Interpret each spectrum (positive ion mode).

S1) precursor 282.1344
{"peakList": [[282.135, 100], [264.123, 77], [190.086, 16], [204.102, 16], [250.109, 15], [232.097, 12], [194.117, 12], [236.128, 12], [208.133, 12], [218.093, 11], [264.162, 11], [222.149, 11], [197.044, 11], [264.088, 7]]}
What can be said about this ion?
C14H20NO5+; most likely C14H19NO5 as [M+H]+. No structure assigned. Estimated probability 0.91. tR 2.8 min.
Peaks: m/z 190.086 C11H12NO2+ loss of C3H8O3; m/z 194.117 C11H16NO2+ loss of C3H4O3; m/z 197.044 C9H9O5+ loss of C5H11N; m/z 204.102 C12H14NO2+ loss of C2H6O3; m/z 208.133 C12H18NO2+ loss of C2H2O3; m/z 232.097 C13H14NO3+ loss of CH6O2; m/z 236.128 C13H18NO3+ loss of CH2O2; m/z 264.123 C14H18NO4+ loss of H2O; m/z 282.135 C14H20NO5+ precursor

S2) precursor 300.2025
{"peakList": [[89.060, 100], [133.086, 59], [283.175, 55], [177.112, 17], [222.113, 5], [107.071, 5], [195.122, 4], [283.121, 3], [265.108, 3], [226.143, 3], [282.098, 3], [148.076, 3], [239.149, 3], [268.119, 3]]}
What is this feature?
Hexaethylene glycol, OCCOCCOCCOCCOCCOCCO; C12H26O7, [M+NH4]+. No standard was run. Likely class: Organooxygen compounds. Estimated probability 0.94. tR 2.8 min.
Peaks: m/z 89.060 C4H9O2+ from *CCOCCO; m/z 107.071 C4H11O3+ from *OCCOCCO; m/z 133.086 C6H13O3+ from *CCOCCOCCO; m/z 283.175 C12H27O7+ loss of NH3
Possible structures for C12H26O7 [M+NH4]+ (probability): Hexaethylene glycol, OCCOCCOCCOCCOCCOCCO (0.94); none of these (0.06)

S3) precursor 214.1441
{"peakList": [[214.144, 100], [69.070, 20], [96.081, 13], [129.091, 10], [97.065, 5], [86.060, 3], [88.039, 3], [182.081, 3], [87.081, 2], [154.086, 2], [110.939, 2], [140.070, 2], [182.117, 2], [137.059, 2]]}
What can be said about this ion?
Composition C11H20NO3+; not identified further. Estimated probability 0.99. tR 2.9 min.
Peaks: m/z 69.070 C5H9+; m/z 86.060 C4H8NO+; m/z 87.081 C5H11O+; m/z 88.039 C3H6NO2+; m/z 96.081 C6H10N+; m/z 97.065 C6H9O+; m/z 129.091 C7H13O2+ loss of C4H7NO; m/z 137.059 C8H9O2+ loss of C3H11NO; m/z 140.070 C7H10NO2+ loss of C4H10O; m/z 154.086 C8H12NO2+ loss of C3H8O; m/z 182.117 C10H16NO2+ loss of CH4O; m/z 214.144 C11H20NO3+ precursor

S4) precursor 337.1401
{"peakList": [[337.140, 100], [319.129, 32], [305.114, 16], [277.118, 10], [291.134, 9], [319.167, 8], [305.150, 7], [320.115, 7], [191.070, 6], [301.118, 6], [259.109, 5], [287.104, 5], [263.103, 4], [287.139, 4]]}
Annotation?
Tentative composition C16H21N2O6+. Estimated probability 0.81. tR 2.9 min.
Peaks: m/z 191.070 C11H11O3+; m/z 259.109 C14H15N2O3+ loss of C2H6O3; m/z 263.103 C13H15N2O4+ loss of C3H6O2; m/z 277.118 C14H17N2O4+ loss of C2H4O2; m/z 287.104 C15H15N2O4+ loss of CH6O2; m/z 291.134 C15H19N2O4+ loss of CH2O2; m/z 301.118 C16H17N2O4+ loss of 2 H2O; m/z 305.114 C15H17N2O5+ loss of CH4O; m/z 319.129 C16H19N2O5+ loss of H2O; m/z 337.140 C16H21N2O6+ precursor

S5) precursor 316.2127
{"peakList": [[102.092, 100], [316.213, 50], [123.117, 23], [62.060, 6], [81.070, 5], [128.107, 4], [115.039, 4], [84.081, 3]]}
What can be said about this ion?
C16H30NO5+; most likely C16H29NO5 as [M+H]+. No structure assigned. Likely class: Fatty Acyls. Estimated probability 0.91. tR 2.9 min.
Peaks: m/z 62.060 C2H8NO+; m/z 81.070 C6H9+; m/z 102.092 C5H12NO+; m/z 115.039 C5H7O3+; m/z 123.117 C9H15+; m/z 128.107 C7H14NO+; m/z 316.213 C16H30NO5+ precursor
Possible structures for C16H29NO5 [M+H]+ (probability): COC(=O)CCC(=O)OCCN1C(C)(C)CC(O)CC1(C)C (0.11); CC1(C)CC(OC(=O)CCCC(=O)O)CC(C)(C)N1CCO (in silico) (0.03); COC(=O)CCC(=O)OC1CC(C)(C)N(CCO)C(C)(C)C1 (in silico) (0.03); none of these (0.83)

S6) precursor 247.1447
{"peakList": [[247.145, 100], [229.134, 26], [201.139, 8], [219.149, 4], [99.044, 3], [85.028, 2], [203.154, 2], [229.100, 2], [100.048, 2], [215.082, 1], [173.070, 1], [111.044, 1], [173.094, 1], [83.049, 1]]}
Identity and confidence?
Composition C14H19N2O2+; not identified further. Estimated probability 0.98. tR 2.9 min.
Peaks: m/z 83.049 C5H7O+; m/z 85.028 C4H5O2+; m/z 99.044 C5H7O2+; m/z 111.044 C6H7O2+; m/z 201.139 C13H17N2+ loss of CH2O2; m/z 203.154 C13H19N2+ loss of CO2; m/z 219.149 C13H19N2O+ loss of CO; m/z 229.134 C14H17N2O+ loss of H2O; m/z 247.145 C14H19N2O2+ precursor

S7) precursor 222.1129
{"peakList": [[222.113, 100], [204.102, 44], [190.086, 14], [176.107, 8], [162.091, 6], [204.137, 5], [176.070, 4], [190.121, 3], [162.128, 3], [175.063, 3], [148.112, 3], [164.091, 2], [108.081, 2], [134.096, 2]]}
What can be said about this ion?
Composition C12H16NO3+; not identified further. Estimated probability 1.00. tR 2.9 min.
Peaks: m/z 108.081 C7H10N+; m/z 134.096 C9H12N+ loss of C3H4O3; m/z 148.112 C10H14N+ loss of C2H2O3; m/z 162.091 C10H12NO+ loss of C2H4O2; m/z 176.070 C10H10NO2+ loss of C2H6O; m/z 176.107 C11H14NO+ loss of CH2O2; m/z 190.086 C11H12NO2+ loss of CH4O; m/z 204.102 C12H14NO2+ loss of H2O; m/z 222.113 C12H16NO3+ precursor

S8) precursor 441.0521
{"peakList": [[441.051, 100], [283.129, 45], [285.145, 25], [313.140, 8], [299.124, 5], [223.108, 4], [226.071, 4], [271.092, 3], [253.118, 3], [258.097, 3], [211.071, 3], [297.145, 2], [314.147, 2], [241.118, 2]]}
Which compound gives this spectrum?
Unknown. tR 2.9 min.

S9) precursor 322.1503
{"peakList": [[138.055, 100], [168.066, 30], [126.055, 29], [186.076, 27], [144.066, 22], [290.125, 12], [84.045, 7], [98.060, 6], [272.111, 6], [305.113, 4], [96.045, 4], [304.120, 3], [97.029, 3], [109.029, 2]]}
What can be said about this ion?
C13H24NO8+; most likely C13H23NO8 as [M+H]+. No structure assigned. Likely class: Organooxygen compounds. Estimated probability 0.98. tR 2.9 min.
Peaks: m/z 84.045 C4H6NO+; m/z 96.045 C5H6NO+; m/z 98.060 C5H8NO+; m/z 126.055 C6H8NO2+; m/z 138.055 C7H8NO2+; m/z 144.066 C6H10NO3+; m/z 168.066 C8H10NO3+; m/z 186.076 C8H12NO4+
Possible structures for C13H23NO8 [M+H]+ (probability): COC(=O)C(C)OC1C(O)C(CO)OC(OC)C1NC(C)=O (0.30); CC(=O)NC1C(OCCCCC(=O)O)OC(CO)C(O)C1O (0.03); none of these (0.67)

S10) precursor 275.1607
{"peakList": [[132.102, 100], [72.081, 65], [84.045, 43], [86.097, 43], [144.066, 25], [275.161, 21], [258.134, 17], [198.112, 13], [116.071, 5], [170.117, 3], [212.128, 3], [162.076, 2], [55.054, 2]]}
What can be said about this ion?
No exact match. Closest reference: gamma-Glutamylleucine, CC(C)CC(N=C(O)CCC(N)C(=O)O)C(=O)O ([M+H]+ 261.1445), shifted by +14.0157 (+CH2). (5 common, 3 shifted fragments) That gives C12H22N2O5 ([M+H]+). Reads as one more CH2 (methylated form or homolog). The formula is firmer than the structure. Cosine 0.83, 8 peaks. tR 2.9 min.
Peaks: m/z 84.045 C4H6NO+; m/z 86.097 C5H12N+; m/z 116.071 C5H10NO2+; m/z 132.102 C6H14NO2+; m/z 144.066 C6H10NO3+; m/z 170.117 C9H16NO2+; m/z 198.112 C10H16NO3+ loss of C2H7NO2; m/z 212.128 C11H18NO3+ loss of CH5NO2; m/z 258.134 C12H20NO5+ loss of NH3; m/z 275.161 C12H23N2O5+ precursor

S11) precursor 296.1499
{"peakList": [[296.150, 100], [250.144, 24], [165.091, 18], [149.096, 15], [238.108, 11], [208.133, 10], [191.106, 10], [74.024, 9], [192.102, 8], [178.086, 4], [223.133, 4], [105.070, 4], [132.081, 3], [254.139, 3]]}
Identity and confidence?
C15H22NO5+; most likely C15H21NO5 as [M+H]+. No structure assigned. Estimated probability 0.89. tR 2.9 min.
Peaks: m/z 74.024 C2H4NO2+; m/z 105.070 C8H9+; m/z 132.081 C9H10N+; m/z 149.096 C10H13O+; m/z 165.091 C10H13O2+; m/z 178.086 C10H12NO2+; m/z 191.106 C12H15O2+; m/z 192.102 C11H14NO2+; m/z 208.133 C12H18NO2+ loss of C3H4O3; m/z 223.133 C13H19O3+ loss of C2H3NO2; m/z 238.108 C12H16NO4+ loss of C3H6O; m/z 250.144 C14H20NO3+ loss of CH2O2; m/z 254.139 C13H20NO4+ loss of C2H2O; m/z 296.150 C15H22NO5+ precursor

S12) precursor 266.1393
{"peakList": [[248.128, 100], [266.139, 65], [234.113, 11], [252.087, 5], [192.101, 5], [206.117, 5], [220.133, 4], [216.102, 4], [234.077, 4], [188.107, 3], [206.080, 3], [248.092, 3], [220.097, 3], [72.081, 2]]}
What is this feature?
Composition C14H20NO4+; not identified further. Estimated probability 1.00. tR 2.9 min.
Peaks: m/z 192.101 C11H14NO2+ loss of C3H6O2; m/z 206.117 C12H16NO2+ loss of C2H4O2; m/z 216.102 C13H14NO2+ loss of CH6O2; m/z 220.133 C13H18NO2+ loss of CH2O2; m/z 234.113 C13H16NO3+ loss of CH4O; m/z 248.128 C14H18NO3+ loss of H2O; m/z 266.139 C14H20NO4+ precursor

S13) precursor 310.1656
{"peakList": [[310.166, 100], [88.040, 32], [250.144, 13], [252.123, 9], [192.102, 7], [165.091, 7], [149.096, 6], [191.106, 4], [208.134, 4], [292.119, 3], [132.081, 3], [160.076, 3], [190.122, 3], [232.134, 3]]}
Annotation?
Composition C16H24NO5+; not identified further. Estimated probability 1.00. tR 2.9 min.
Peaks: m/z 88.040 C3H6NO2+; m/z 132.081 C9H10N+; m/z 149.096 C10H13O+; m/z 160.076 C10H10NO+; m/z 165.091 C10H13O2+; m/z 190.122 C12H16NO+; m/z 191.106 C12H15O2+; m/z 192.102 C11H14NO2+; m/z 208.134 C12H18NO2+; m/z 232.134 C14H18NO2+ loss of C2H6O3; m/z 250.144 C14H20NO3+ loss of C2H4O2; m/z 252.123 C13H18NO4+ loss of C3H6O; m/z 310.166 C16H24NO5+ precursor

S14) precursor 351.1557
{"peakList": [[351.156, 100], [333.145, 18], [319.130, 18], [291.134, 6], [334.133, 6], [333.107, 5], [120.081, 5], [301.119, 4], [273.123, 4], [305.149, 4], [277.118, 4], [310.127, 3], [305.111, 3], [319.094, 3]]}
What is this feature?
Tentative composition C17H23N2O6+. Estimated probability 0.85. tR 3.0 min.
Peaks: m/z 120.081 C8H10N+; m/z 273.123 C15H17N2O3+ loss of C2H6O3; m/z 277.118 C14H17N2O4+ loss of C3H6O2; m/z 291.134 C15H19N2O4+ loss of C2H4O2; m/z 301.119 C16H17N2O4+ loss of CH6O2; m/z 305.149 C16H21N2O4+ loss of CH2O2; m/z 319.130 C16H19N2O5+ loss of CH4O; m/z 333.145 C17H21N2O5+ loss of H2O; m/z 351.156 C17H23N2O6+ precursor

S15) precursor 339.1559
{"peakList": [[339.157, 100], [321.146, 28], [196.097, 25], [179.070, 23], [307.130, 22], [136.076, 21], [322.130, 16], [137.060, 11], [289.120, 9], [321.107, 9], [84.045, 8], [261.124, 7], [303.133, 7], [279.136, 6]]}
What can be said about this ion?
C16H23N2O6+; most likely C16H22N2O6 as [M+H]+. No structure assigned. Estimated probability 0.83. tR 3.0 min.
Peaks: m/z 84.045 C4H6NO+; m/z 136.076 C8H10NO+; m/z 137.060 C8H9O2+; m/z 179.070 C10H11O3+; m/z 196.097 C10H14NO3+; m/z 261.124 C14H17N2O3+ loss of C2H6O3; m/z 289.120 C15H17N2O4+ loss of CH6O2; m/z 307.130 C15H19N2O5+ loss of CH4O; m/z 321.146 C16H21N2O5+ loss of H2O; m/z 322.130 C16H20NO6+ loss of NH3; m/z 339.157 C16H23N2O6+ precursor

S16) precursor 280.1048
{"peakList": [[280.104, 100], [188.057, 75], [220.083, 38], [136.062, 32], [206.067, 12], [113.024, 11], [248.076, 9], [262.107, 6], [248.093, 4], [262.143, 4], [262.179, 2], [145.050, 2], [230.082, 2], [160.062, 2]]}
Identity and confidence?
C11H14N5O4+; most likely C11H13N5O4 as [M+H]+. No structure assigned. Likely class: Carboxylic acids and derivatives. Estimated probability 0.97. tR 3.0 min.
Peaks: m/z 113.024 C5H5O3+; m/z 136.062 C5H6N5+; m/z 188.057 C8H6N5O+ loss of C3H8O3; m/z 206.067 C8H8N5O2+ loss of C3H6O2; m/z 220.083 C9H10N5O2+ loss of C2H4O2; m/z 280.104 C11H14N5O4+ precursor
Possible structures for C11H13N5O4 [M+H]+ (probability): COC(=O)CC(Nc1ncnc2nc[nH]c12)C(=O)OC (in silico) (0.17); none of these (0.83)

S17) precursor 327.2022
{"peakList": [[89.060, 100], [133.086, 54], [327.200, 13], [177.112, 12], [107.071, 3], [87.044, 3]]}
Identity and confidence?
Composition C14H31O8+; not identified further. Likely class: Organooxygen compounds. Estimated probability 1.00. tR 3.0 min.
Peaks: m/z 89.060 C4H9O2+; m/z 133.086 C6H13O3+; m/z 177.112 C8H17O4+; m/z 327.200 C14H31O8+ precursor

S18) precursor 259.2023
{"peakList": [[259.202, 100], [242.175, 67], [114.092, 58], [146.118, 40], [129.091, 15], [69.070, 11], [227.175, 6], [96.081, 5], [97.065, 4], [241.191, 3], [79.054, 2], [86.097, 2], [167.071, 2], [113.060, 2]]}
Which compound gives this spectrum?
C13H27N2O3+; most likely C13H26N2O3 as [M+H]+. No structure assigned. Likely class: Fatty Acyls. Estimated probability 0.98. tR 3.0 min.
Peaks: m/z 69.070 C5H9+; m/z 96.081 C6H10N+; m/z 97.065 C6H9O+; m/z 114.092 C6H12NO+; m/z 129.091 C7H13O2+; m/z 146.118 C7H16NO2+; m/z 227.175 C12H23N2O2+ loss of CH4O; m/z 241.191 C13H25N2O2+ loss of H2O; m/z 242.175 C13H24NO3+ loss of NH3; m/z 259.202 C13H27N2O3+ precursor
Possible structures for C13H26N2O3 [M+H]+ (probability): methyl 6-(6-aminohexanoylamino)hexanoate, COC(=O)CCCCCNC(=O)CCCCCN (in silico) (0.14); none of these (0.86)

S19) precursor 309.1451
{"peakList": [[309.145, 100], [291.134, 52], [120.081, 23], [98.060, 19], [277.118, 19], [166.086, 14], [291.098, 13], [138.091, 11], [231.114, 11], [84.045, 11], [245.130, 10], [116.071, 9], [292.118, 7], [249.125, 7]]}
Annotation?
Composition C15H21N2O5+; not identified further. Estimated probability 1.00. tR 3.0 min.
Peaks: m/z 84.045 C4H6NO+; m/z 98.060 C5H8NO+; m/z 116.071 C5H10NO2+; m/z 120.081 C8H10N+; m/z 138.091 C8H12NO+; m/z 166.086 C9H12NO2+; m/z 231.114 C13H15N2O2+ loss of C2H6O3; m/z 277.118 C14H17N2O4+ loss of CH4O; m/z 291.134 C15H19N2O4+ loss of H2O; m/z 292.118 C15H18NO5+ loss of NH3; m/z 309.145 C15H21N2O5+ precursor

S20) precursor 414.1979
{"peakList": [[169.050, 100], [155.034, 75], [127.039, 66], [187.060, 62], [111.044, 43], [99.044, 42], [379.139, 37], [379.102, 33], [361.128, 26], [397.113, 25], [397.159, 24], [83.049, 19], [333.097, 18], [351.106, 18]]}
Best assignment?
C16H32NO11+; most likely C16H28O11 as [M+NH4]+. No structure assigned. Likely class: Organooxygen compounds. Estimated probability 0.94. tR 3.0 min.
Peaks: m/z 83.049 C5H7O+; m/z 99.044 C5H7O2+; m/z 111.044 C6H7O2+; m/z 127.039 C6H7O3+; m/z 155.034 C7H7O4+; m/z 169.050 C8H9O4+; m/z 187.060 C8H11O5+

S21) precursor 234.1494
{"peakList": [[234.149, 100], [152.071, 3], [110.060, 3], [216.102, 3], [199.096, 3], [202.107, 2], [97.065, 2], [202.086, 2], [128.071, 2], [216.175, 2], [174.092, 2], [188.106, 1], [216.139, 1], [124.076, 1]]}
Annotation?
Composition C14H20NO2+; not identified further. Estimated probability 0.96. tR 3.0 min.
Peaks: m/z 97.065 C6H9O+; m/z 110.060 C6H8NO+; m/z 124.076 C7H10NO+; m/z 128.071 C6H10NO2+; m/z 152.071 C8H10NO2+ loss of C6H10; m/z 174.092 C11H12NO+ loss of C3H8O; m/z 188.106 C12H14NO+ loss of C2H6O; m/z 216.139 C14H18NO+ loss of H2O; m/z 234.149 C14H20NO2+ precursor

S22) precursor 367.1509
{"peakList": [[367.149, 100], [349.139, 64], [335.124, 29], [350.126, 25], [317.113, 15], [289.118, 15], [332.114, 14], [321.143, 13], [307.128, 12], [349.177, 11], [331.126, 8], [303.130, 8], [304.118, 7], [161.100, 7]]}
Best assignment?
Composition C17H23N2O7+; not identified further. Estimated probability 0.97. tR 3.1 min.
Peaks: m/z 289.118 C15H17N2O4+ loss of C2H6O3; m/z 304.118 C16H18NO5+ loss of CH5NO2; m/z 307.128 C15H19N2O5+ loss of C2H4O2; m/z 317.113 C16H17N2O5+ loss of CH6O2; m/z 332.114 C17H18NO6+ loss of H2O + NH3; m/z 335.124 C16H19N2O6+ loss of CH4O; m/z 349.139 C17H21N2O6+ loss of H2O; m/z 367.149 C17H23N2O7+ precursor

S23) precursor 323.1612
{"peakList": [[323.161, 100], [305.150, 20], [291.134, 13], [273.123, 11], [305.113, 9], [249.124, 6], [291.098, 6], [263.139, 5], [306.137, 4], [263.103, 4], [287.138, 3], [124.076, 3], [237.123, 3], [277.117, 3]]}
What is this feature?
Tentative composition C16H23N2O5+. Estimated probability 0.81. tR 3.1 min.
Peaks: m/z 124.076 C7H10NO+; m/z 237.123 C12H17N2O3+ loss of C4H6O2; m/z 249.124 C13H17N2O3+ loss of C3H6O2; m/z 263.103 C13H15N2O4+ loss of C3H8O; m/z 263.139 C14H19N2O3+ loss of C2H4O2; m/z 273.123 C15H17N2O3+ loss of CH6O2; m/z 287.138 C16H19N2O3+ loss of 2 H2O; m/z 291.134 C15H19N2O4+ loss of CH4O; m/z 305.150 C16H21N2O4+ loss of H2O; m/z 323.161 C16H23N2O5+ precursor

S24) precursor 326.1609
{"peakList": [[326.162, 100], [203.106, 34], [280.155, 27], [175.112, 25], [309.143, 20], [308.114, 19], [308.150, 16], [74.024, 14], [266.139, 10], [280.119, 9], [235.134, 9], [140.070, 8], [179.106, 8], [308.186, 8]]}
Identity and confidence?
C16H24NO6+; most likely C16H23NO6 as [M+H]+. No structure assigned. Estimated probability 0.81. tR 3.1 min.
Peaks: m/z 74.024 C2H4NO2+; m/z 140.070 C7H10NO2+; m/z 175.112 C12H15O+; m/z 179.106 C11H15O2+; m/z 203.106 C13H15O2+; m/z 235.134 C14H19O3+ loss of C2H5NO3; m/z 266.139 C14H20NO4+ loss of C2H4O2; m/z 280.119 C14H18NO5+ loss of C2H6O; m/z 280.155 C15H22NO4+ loss of CH2O2; m/z 308.150 C16H22NO5+ loss of H2O; m/z 326.162 C16H24NO6+ precursor

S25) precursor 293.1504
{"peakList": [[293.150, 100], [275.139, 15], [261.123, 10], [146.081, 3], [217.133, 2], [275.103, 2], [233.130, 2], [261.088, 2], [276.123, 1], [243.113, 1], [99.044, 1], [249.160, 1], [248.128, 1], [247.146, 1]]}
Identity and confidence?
Composition C15H21N2O4+; not identified further. Estimated probability 0.99. tR 3.1 min.
Peaks: m/z 99.044 C5H7O2+; m/z 146.081 C6H12NO3+; m/z 217.133 C13H17N2O+ loss of C2H4O3; m/z 233.130 C13H17N2O2+ loss of C2H4O2; m/z 243.113 C14H15N2O2+ loss of CH6O2; m/z 248.128 C14H18NO3+ loss of CH3NO; m/z 249.160 C14H21N2O2+ loss of CO2; m/z 261.123 C14H17N2O3+ loss of CH4O; m/z 275.139 C15H19N2O3+ loss of H2O; m/z 276.123 C15H18NO4+ loss of NH3; m/z 293.150 C15H21N2O4+ precursor

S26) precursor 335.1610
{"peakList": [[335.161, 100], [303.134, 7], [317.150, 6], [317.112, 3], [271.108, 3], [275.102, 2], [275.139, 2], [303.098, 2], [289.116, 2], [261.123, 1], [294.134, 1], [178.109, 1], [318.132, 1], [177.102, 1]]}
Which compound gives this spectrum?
Composition C17H23N2O5+; not identified further. Estimated probability 0.98. tR 3.1 min.
Peaks: m/z 177.102 C10H13N2O+; m/z 178.109 C10H14N2O+•; m/z 261.123 C14H17N2O3+ loss of C3H6O2; m/z 271.108 C15H15N2O3+ loss of C2H8O2; m/z 275.102 C14H15N2O4+ loss of C3H8O; m/z 275.139 C15H19N2O3+ loss of C2H4O2; m/z 294.134 C15H20NO5+ loss of C2H3N; m/z 303.134 C16H19N2O4+ loss of CH4O; m/z 317.150 C17H21N2O4+ loss of H2O; m/z 335.161 C17H23N2O5+ precursor

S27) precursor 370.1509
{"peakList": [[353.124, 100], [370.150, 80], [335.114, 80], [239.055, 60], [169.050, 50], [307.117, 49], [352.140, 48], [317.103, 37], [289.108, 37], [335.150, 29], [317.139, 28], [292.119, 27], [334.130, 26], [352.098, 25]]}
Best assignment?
Composition C17H24NO8+; not identified further. Estimated probability 1.00. tR 3.1 min.
Peaks: m/z 169.050 C8H9O4+; m/z 239.055 C11H11O6+; m/z 289.108 C16H17O5+ loss of CH7NO3; m/z 292.119 C15H18NO5+ loss of C2H6O3; m/z 307.117 C16H19O6+ loss of CH5NO2; m/z 317.103 C17H17O6+ loss of 2 H2O + NH3; m/z 335.114 C17H19O7+ loss of H2O + NH3; m/z 352.140 C17H22NO7+ loss of H2O; m/z 353.124 C17H21O8+ loss of NH3; m/z 370.150 C17H24NO8+ precursor

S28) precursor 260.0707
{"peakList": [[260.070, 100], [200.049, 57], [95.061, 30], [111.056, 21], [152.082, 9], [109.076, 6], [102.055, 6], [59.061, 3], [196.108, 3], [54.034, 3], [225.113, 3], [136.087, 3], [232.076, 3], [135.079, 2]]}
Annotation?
C9H14N3O4S+; most likely C9H13N3O4S as [M+H]+. No structure assigned. Likely class: Carboxylic acids and derivatives. Estimated probability 0.94. tR 3.1 min.
Peaks: m/z 54.034 C3H4N+; m/z 59.061 C2H7N2+; m/z 95.061 C5H7N2+; m/z 102.055 C4H8NO2+; m/z 109.076 C6H9N2+; m/z 111.056 C5H7N2O+; m/z 136.087 C7H10N3+; m/z 152.082 C7H10N3O+; m/z 196.108 C9H14N3O2+ loss of O2S; m/z 200.049 C7H10N3O2S+ loss of C2H4O2; m/z 232.076 C8H14N3O3S+ loss of CO; m/z 260.070 C9H14N3O4S+ precursor

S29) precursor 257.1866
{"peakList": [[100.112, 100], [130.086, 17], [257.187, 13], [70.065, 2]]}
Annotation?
C13H25N2O3+; most likely C13H24N2O3 as [M+H]+. No structure assigned. Likely class: Carboxylic acids and derivatives. Estimated probability 0.74. tR 3.2 min.
Peaks: m/z 100.112 C6H14N+; m/z 130.086 C6H12NO2+; m/z 257.187 C13H25N2O3+ precursor
Possible structures for C13H24N2O3 [M+H]+ (probability): CCC(C)C(NC)C(=O)N1CCCC1C(=O)OC (in silico) (0.12); none of these (0.88)

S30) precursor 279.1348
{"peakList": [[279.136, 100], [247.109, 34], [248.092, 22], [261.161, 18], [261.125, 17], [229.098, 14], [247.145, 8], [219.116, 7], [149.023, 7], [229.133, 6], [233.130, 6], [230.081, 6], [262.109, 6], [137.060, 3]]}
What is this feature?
Composition C14H19N2O4+; not identified further. Estimated probability 0.91. tR 3.2 min.
Peaks: m/z 137.060 C8H9O2+; m/z 149.023 C8H5O3+; m/z 229.098 C13H13N2O2+ loss of CH6O2; m/z 230.081 C13H12NO3+ loss of CH7NO; m/z 247.109 C13H15N2O3+ loss of CH4O; m/z 248.092 C13H14NO4+ loss of CH5N; m/z 262.109 C14H16NO4+ loss of NH3; m/z 279.136 C14H19N2O4+ precursor

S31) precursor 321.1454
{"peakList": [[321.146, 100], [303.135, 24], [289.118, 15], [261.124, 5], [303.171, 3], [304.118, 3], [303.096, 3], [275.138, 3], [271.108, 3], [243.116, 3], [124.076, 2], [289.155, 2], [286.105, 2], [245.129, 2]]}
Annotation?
Composition C16H21N2O5+; not identified further. Estimated probability 1.00. tR 3.2 min.
Peaks: m/z 124.076 C7H10NO+; m/z 245.129 C14H17N2O2+ loss of C2H4O3; m/z 261.124 C14H17N2O3+ loss of C2H4O2; m/z 271.108 C15H15N2O3+ loss of CH6O2; m/z 289.118 C15H17N2O4+ loss of CH4O; m/z 303.135 C16H19N2O4+ loss of H2O; m/z 304.118 C16H18NO5+ loss of NH3; m/z 321.146 C16H21N2O5+ precursor

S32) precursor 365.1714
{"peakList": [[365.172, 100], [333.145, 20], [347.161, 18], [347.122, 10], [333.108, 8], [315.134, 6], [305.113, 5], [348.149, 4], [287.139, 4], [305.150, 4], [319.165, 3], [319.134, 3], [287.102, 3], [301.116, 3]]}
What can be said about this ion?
Composition C18H25N2O6+; not identified further. Estimated probability 0.97. tR 3.2 min.
Peaks: m/z 287.102 C15H15N2O4+ loss of C3H10O2; m/z 287.139 C16H19N2O3+ loss of C2H6O3; m/z 305.113 C15H17N2O5+ loss of C3H8O; m/z 305.150 C16H21N2O4+ loss of C2H4O2; m/z 315.134 C17H19N2O4+ loss of CH6O2; m/z 319.165 C17H23N2O4+ loss of CH2O2; m/z 333.145 C17H21N2O5+ loss of CH4O; m/z 347.161 C18H23N2O5+ loss of H2O; m/z 365.172 C18H25N2O6+ precursor

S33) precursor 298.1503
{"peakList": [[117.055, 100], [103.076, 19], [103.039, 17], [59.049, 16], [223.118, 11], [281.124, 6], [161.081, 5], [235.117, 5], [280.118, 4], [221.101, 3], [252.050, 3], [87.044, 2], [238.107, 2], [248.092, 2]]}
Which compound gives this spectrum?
Composition C11H24NO8+; not identified further. Likely class: Carboxylic acids and derivatives. Estimated probability 1.00. tR 3.2 min.
Peaks: m/z 59.049 C3H7O+; m/z 103.039 C4H7O3+; m/z 103.076 C5H11O2+; m/z 117.055 C5H9O3+; m/z 161.081 C7H13O4+; m/z 223.118 C9H19O6+ loss of C2H5NO2; m/z 235.117 C10H19O6+ loss of CH5NO2; m/z 281.124 C11H21O8+ loss of NH3

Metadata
Listed for the study as a whole: environmental samples, Synechococcus
Mass spectrometer: Q Exactive
Method: positive mode, Q Exactive, MS2 DDA
Material: marine DOM extract with 5 ug/mL algae extract added
Study: DOM LCMS Interlab Ring Trial - Lab 2
MassIVE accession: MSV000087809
